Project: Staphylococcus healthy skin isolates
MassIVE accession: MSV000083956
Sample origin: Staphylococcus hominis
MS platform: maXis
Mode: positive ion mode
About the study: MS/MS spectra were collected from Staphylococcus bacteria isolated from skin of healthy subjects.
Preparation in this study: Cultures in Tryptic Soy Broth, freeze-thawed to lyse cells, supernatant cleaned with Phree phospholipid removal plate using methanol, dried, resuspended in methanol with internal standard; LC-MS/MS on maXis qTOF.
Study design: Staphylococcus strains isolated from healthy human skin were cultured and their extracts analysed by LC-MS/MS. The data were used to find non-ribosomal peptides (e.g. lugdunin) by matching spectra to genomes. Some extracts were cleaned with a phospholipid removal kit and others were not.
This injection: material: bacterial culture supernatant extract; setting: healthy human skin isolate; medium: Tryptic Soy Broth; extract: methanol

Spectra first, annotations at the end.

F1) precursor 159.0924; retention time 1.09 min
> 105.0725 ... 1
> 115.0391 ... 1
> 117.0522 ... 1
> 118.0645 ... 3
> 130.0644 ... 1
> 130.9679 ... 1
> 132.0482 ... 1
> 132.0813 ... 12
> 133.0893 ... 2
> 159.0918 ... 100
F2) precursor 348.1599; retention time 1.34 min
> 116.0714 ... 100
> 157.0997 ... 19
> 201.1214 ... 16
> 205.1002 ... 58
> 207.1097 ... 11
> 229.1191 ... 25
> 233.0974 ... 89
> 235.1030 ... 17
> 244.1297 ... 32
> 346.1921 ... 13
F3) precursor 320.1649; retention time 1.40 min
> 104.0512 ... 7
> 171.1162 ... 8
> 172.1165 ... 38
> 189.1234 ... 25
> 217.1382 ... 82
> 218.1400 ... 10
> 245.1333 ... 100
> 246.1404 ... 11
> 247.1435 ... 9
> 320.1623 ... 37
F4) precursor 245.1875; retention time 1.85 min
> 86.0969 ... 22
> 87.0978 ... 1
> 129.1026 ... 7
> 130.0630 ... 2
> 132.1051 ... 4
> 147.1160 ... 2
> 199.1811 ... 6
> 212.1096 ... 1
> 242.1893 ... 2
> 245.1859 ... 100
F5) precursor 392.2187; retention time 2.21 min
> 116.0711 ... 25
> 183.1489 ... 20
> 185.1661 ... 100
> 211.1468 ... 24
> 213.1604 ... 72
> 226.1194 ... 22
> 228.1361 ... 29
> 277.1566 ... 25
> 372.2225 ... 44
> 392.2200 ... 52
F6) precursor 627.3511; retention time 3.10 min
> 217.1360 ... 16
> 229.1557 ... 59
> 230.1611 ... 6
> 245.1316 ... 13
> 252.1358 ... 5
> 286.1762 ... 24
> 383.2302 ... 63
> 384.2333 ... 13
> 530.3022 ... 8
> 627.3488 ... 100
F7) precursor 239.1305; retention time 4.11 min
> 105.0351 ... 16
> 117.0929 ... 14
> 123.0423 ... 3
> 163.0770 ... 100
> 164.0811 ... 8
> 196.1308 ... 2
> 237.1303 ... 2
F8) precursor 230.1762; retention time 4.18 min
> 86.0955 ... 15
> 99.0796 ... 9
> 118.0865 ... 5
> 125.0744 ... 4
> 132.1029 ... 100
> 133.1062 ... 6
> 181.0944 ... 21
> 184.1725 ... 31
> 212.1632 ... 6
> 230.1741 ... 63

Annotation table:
F1 (159.0924): C10H11N2+; most likely C10H10N2 as [M+H]+. No structure assigned.
Possible structures for C10H10N2 [M+H]+ (probability): 0.09 1,2,3,4-tetrahydropyrrolo[2,3-b]indole, c1ccc2c3c([nH]c2c1)NCC3; 0.04 2,4,6,8-tetrahydropyrrolo[3,4-f]isoindole, c1[nH]cc2c1Cc1c[nH]cc1C2; 0.87 other
F2 (348.1599): C14H26N3O5S+; most likely C14H25N3O5S as [M+H]+. No structure assigned. Class: Carboxylic acids and derivatives.
Possible structures for C14H25N3O5S [M+H]+ (probability): 0.43 Thr-Met-Pro, CSCCC(NC(=O)C(N)C(C)O)C(=O)N1CCCC1C(=O)O; 0.57 other
F3 (320.1649): C13H26N3O4S+; most likely C13H25N3O4S as [M+H]+. No structure assigned. Class: Carboxylic acids and derivatives.
Possible structures for C13H25N3O4S [M+H]+ (probability): 0.12 Met-Leu-Gly, CSCCC(N)C(=O)NC(CC(C)C)C(=O)NCC(=O)O; 0.11 Met-Ile-Gly, CCC(C)C(NC(=O)C(N)CCSC)C(=O)NCC(=O)O; 0.77 other
F4 (245.1875): C12H25N2O3+; most likely C12H24N2O3 as [M+H]+. No structure assigned. Class: Carboxylic acids and derivatives.
Possible structures for C12H24N2O3 [M+H]+ (probability): 0.10 Leucylleucine, CC(C)CC(N)C(=O)NC(CC(C)C)C(=O)O; 0.05 H-Leu-Ile-OH, CCC(C)C(NC(=O)C(N)CC(C)C)C(=O)O; 0.85 other
F5 (392.2187): Main product ions: 213.1604 C11H21N2O2+, 211.1468 C16H19+, 185.1661 C10H21N2O+, 116.0711 C5H10NO2+. C20H30N3O5+; most likely C20H29N3O5 as [M+H]+. No structure assigned.
F6 (627.3511): C32H47N6O7+; most likely C32H46N6O7 as [M+H]+. No structure assigned. Class: Polypeptides.
Possible structures for C32H46N6O7 [M+H]+ (probability): 0.43 Isoleucine, L-prolyl-phenylalanyl-prolylglycyl-prolyl-, CCC(C)C(NC(=O)C1CCCN1C(=O)CNC(=O)C1CCCN1C(=O)C(Cc1ccccc1)NC(=O)C1CCCN1)C(=O)O; 0.03 CC(C)CC(NC(=O)C1CCCN1C(=O)CNC(=O)C1CCCN1C(=O)C(Cc1ccccc1)NC(=O)C1CCCN1)C(=O)O (in silico); 0.54 other
F7 (239.1305): Fragment formulas: 163.0770 C10H11O2+, 105.0351 C7H5O+. C13H19O4+; most likely C13H18O4 as [M+H]+. No structure assigned. Class: Benzene and substituted derivatives.
Possible structures for C13H18O4 [M+H]+ (probability): 0.30 1-(2-hydroxypropoxy)propan-2-yl benzoate, CC(O)COCC(C)OC(=O)c1ccccc1; 0.12 3-(3-hydroxypropoxy)propyl benzoate, O=C(OCCCOCCCO)c1ccccc1; 0.06 2-(2-hydroxypropoxy)propyl benzoate, CC(O)COC(C)COC(=O)c1ccccc1; 0.06 1-(1-hydroxypropan-2-yloxy)propan-2-yl benzoate, CC(CO)OCC(C)OC(=O)c1ccccc1; 0.03 2-(1-hydroxypropan-2-yloxy)propyl benzoate, CC(CO)OC(C)COC(=O)c1ccccc1; 0.43 other
F8 (230.1762): C12H24NO3+; most likely C12H23NO3 as [M+H]+. No structure assigned. Class: Carboxylic acids and derivatives.
